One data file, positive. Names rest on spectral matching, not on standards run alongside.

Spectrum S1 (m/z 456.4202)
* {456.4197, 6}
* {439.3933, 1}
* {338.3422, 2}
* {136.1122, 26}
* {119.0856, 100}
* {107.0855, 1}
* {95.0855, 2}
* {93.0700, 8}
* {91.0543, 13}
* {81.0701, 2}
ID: The ion is C31H54NO+. tR 733 s.
Annotated peaks: 456.4197: C31H54NO+ precursor; 136.1122: C9H14N+; 119.0856: C9H11+; 93.0700: C7H9+; 91.0543: C7H7+

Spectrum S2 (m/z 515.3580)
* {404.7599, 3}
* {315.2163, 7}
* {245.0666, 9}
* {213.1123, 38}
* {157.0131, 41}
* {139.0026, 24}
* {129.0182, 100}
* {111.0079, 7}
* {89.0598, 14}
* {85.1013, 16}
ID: Neutral formula C28H50O8 ([M+H]+); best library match Butyryl trihexyl citrate, SMILES CCCCCCOC(=O)CC(CC(=O)OCCCCCC)(OC(=O)CCC)C(=O)OCCCCCC. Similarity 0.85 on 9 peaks. tR 731 s.
Annotated peaks: 315.2163: C17H31O5+; 245.0666: C10H13O7+; 213.1123: C11H17O4+; 157.0131: C6H5O5+; 129.0182: C5H5O4+; 111.0079: C5H3O3+; 85.1013: C6H13+ (piece *CCCCCC)

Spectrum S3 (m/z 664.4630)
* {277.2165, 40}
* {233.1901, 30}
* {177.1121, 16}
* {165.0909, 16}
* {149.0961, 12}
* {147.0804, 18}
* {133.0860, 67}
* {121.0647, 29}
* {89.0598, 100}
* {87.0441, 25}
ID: Likely formula C34H62O11 ([M+NH4]+, ion C34H66NO11+). tR 628 s.
Annotated peaks: 277.2165: C18H29O2+; 233.1901: C16H25O+; 177.1121: C8H17O4+; 165.0909: C10H13O2+; 149.0961: C10H13O+; 147.0804: C10H11O+; 133.0860: C6H13O3+; 121.0647: C8H9O+; 89.0598: C4H9O2+; 87.0441: C4H7O2+
Structure candidates for C34H62O11 [M+NH4]+, most likely first: 28% Oxtoxynol-10, CC(C)(C)CC(C)(C)c1ccc(OCCOCCOCCOCCOCCOCCOCCOCCOCCOCCO)cc1; 10% CCCCCCCCc1ccc(OCCOCCOCCOCCOCCOCCOCCOCCOCCOCCO)cc1; 62% something else

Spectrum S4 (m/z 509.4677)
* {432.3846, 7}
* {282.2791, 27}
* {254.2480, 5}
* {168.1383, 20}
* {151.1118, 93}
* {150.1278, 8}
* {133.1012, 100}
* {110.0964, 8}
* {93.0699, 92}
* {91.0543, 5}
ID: The ion is C31H61N2O3+. This ion alone may not settle the call. tR 710 s.
Annotated peaks: 432.3846: C28H50NO2+ loss of C3H11NO; 282.2791: C18H36NO+; 254.2480: C16H32NO+; 168.1383: C10H18NO+; 151.1118: C10H15O+; 150.1278: C10H16N+; 133.1012: C10H13+; 110.0964: C7H12N+; 93.0699: C7H9+; 91.0543: C7H7+

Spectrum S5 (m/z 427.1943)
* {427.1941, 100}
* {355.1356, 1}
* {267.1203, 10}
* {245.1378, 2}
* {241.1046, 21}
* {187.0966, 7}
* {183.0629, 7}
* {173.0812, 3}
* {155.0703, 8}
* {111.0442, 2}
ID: Likely formula C19H32O9 ([M+Na]+, ion C19H32NaO9+). This ion alone may not settle the call. tR 471 s.
Annotated peaks: 427.1941: C19H32NaO9+ precursor; 355.1356: C15H24NaO8+ loss of C4H8O; 267.1203: C12H20NaO5+; 245.1378: C12H21O5+; 241.1046: C10H18NaO5+; 187.0966: C9H15O4+; 183.0629: C7H12NaO4+; 173.0812: C8H13O4+; 155.0703: C8H11O3+; 111.0442: C6H7O2+

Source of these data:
Source given for the study: environmental samples
Acquired on: Q Exactive
Study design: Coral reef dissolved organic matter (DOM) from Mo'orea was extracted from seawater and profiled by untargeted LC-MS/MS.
Material: seawater DOM (PPL extract)
Setting: coral reef, Mo'orea
Method: Q Exactive LC-MS/MS, PPL extract
Project: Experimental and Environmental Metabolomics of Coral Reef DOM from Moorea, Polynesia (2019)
